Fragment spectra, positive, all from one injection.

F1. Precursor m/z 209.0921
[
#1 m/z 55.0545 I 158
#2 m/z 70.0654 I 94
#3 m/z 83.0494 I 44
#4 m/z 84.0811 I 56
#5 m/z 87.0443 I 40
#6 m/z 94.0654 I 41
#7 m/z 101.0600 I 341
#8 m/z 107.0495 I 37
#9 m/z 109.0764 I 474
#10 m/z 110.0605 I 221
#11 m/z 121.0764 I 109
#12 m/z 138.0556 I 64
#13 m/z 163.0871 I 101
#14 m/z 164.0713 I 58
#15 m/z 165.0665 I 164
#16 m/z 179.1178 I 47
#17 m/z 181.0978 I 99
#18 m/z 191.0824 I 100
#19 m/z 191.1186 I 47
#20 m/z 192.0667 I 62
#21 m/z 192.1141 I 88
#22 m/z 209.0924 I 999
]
C10H13N2O3+; most likely C10H12N2O3 as [M+H]+. No structure assigned. (p = 0.83). Collision energy 30.

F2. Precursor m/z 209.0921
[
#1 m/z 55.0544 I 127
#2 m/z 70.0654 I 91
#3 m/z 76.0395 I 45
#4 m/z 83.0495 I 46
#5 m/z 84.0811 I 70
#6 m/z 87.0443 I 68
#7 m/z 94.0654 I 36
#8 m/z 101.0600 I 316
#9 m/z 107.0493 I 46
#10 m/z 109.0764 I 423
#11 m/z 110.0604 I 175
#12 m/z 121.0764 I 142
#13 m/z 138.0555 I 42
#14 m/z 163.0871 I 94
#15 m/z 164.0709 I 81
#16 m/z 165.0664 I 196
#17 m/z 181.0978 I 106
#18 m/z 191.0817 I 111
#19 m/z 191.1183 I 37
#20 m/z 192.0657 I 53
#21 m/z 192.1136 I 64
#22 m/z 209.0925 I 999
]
C10H13N2O3+; most likely C10H12N2O3 as [M+H]+. No structure assigned. (p = 0.83). Collision energy 30.

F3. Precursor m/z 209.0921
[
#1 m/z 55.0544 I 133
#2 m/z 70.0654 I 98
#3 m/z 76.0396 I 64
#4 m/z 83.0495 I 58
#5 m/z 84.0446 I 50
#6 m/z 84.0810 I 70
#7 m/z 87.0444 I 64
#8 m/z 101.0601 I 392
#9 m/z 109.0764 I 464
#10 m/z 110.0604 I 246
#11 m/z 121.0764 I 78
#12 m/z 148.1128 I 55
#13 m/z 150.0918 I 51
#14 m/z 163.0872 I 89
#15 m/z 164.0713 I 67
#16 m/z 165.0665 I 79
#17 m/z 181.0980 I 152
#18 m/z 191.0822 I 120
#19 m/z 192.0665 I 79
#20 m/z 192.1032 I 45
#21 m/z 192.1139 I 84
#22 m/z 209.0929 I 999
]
C10H13N2O3+; most likely C10H12N2O3 as [M+H]+. No structure assigned. (p = 0.82). Collision energy 30.

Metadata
Instrument: Thermo Orbitrap Exploris 480
Sample: material: feces; extract: 50% methanol, C18 solid phase extraction; clinical group: ME/CFS patient; chromatography: Reversed phase; CORTECS UPLC T3 (50 x 2.1mm, 1.6um); condition: MECFS; sample source: Fecal sample
Data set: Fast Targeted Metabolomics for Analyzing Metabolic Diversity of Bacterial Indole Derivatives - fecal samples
